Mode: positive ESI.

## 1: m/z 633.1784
633.1776,100% [C28H34NaO15+ precursor] 331.0998,12% [C12H20NaO9+] 483.1108,3% [C19H24NaO13+] 181.0496,3% [C9H9O4+] 337.0521,3% [C13H14NaO9+] 227.1312,3% 307.1564,3% 167.0724,2% 332.1094,2% 351.1836,2% 325.0732,2% [C9H18NaO11+] 123.0457,2% 181.1240,1% 139.0402,1% 163.1131,1% 89.0610,1% 487.1257,1% [C24H23O11+] 209.1189,1% 107.0501,1% [C7H7O+] 95.0505,1% 176.1053,1% 484.1227,1%
Assignment: [M+Na]+ of C28H34O15: Hesperidin, COc1ccc(C2CC(=O)c3c(O)cc(OC4OC(COC5OC(C)C(O)C(O)C5O)C(O)C(O)C4O)cc3O2)cc1O, or an isomer much like it. Likely class: Flavonoids. RT = 169 s.
Possible structures for C28H34O15 [M+Na]+ (probability): Hesperidin, COc1ccc(C2CC(=O)c3c(O)cc(OC4OC(COC5OC(C)C(O)C(O)C5O)C(O)C(O)C4O)cc3O2)cc1O, p=0.10; Clematin, COc1cc(C2CC(=O)c3c(O)cc(OC4OC(COC5OC(C)C(O)C(O)C5O)C(O)C(O)C4O)cc3O2)ccc1O, p=0.04; other, p=0.86

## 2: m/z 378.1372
199.0600,100% [C9H11O5+] 155.0701,65% [C8H11O3+] 140.0467,54% [C7H8O3+•] 181.0857,37% [C10H13O3+] 199.0993,21% [C13H13NO+•] 123.0442,18% [C7H7O2+] 85.0289,15% [C4H5O2+] 200.0634,11% 181.0500,11% [C9H9O4+] 156.0758,8% 95.0504,8% 127.0404,6% 145.0509,5% 136.0747,5% 216.9924,3% 182.0909,3% 125.0978,3% 141.0510,3% 180.0883,3% 97.0294,2% 137.0607,2% 124.0481,2%
Assignment: Ion formula C15H24NO10+; adduct and structure open. RT = 62 s

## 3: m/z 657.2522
181.0494,100% [C9H9O4+] 107.0495,14% [C7H7O+] 133.0648,10% [C9H9O+] 182.0526,10% 149.0596,8% [C9H9O2+] 157.0646,7% [C11H9O+] 199.0625,4% 155.0706,4% 283.0857,3% 343.1085,3% 81.0349,3% 131.0508,3% 173.0620,3% 137.0612,2% 140.0488,2%
Assignment: Ion formula C34H41O13+; adduct and structure open. RT = 204 s

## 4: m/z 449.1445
263.0547,100% [C13H11O6+] 195.0287,93% [C9H7O5+] 303.0858,63% [C16H15O6+] 245.0444,57% [C13H9O5+] 85.0289,47% [C4H5O2+] 219.0322,46% 177.0544,40% [C10H9O3+] 413.1218,20% [C22H21O8+ loss of 2 H2O] 153.0201,20% 369.0963,18% [C20H17O7+ loss of C2H8O3] 135.0441,16% [C8H7O2+] 264.0586,15% 395.1112,14% [C22H19O7+ loss of 3 H2O] 129.0551,14% [C6H9O3+] 89.0603,13% [C4H9O2+] 345.1025,12% 281.0700,12% 99.0444,12% [C5H7O2+] 163.1118,11% [C11H15O+] 137.0614,11% 203.0352,11% 315.0858,10% [C17H15O6+]
Assignment: Ion C22H25O10+, likely [M+H]+ of C22H24O10; structure open. RT = 169 s

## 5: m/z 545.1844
184.9902,100% [C7H5O4S+ (piece *C(=O)c1cccc(S(=O)(=O)O)c1)] 147.0804,78% [C10H11O+] 289.1582,27% [C21H21O+] 307.1689,25% [C21H23O2+] 173.0960,23% [C12H13O+] 171.0803,23% [C12H11O+] 223.1117,22% [C16H15O+] 239.1432,18% [C17H19O+] 237.1273,16% [C17H17O+] 265.1587,15% [C19H21O+] 121.0664,14% 279.1787,11% [C17H27OS+] 148.0838,10% 135.0805,10% [C9H11O+] 185.9935,9% 119.0858,8% [C9H11+] 197.0960,8% [C14H13O+] 290.1619,8% 308.1719,7% 161.0983,7% 325.1855,7% 89.0602,6%
Assignment: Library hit: Prednisolone metasulfobenzoate; C28H32O9S; [M+H]+; C12CCC(O)(C(=O)COC(=O)c3cccc(S(=O)(=O)O)c3)C1(C)CC(O)C1C2CCC2=CC(=O)C=CC21C. RT = 218 s

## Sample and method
Listed for the study as a whole: Homo sapiens, environmental samples
Mass spectrometer: Orbitrap (Q-Exactive)
Study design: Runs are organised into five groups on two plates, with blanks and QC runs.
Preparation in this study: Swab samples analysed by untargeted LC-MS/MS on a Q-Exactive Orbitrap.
This injection: material: swab
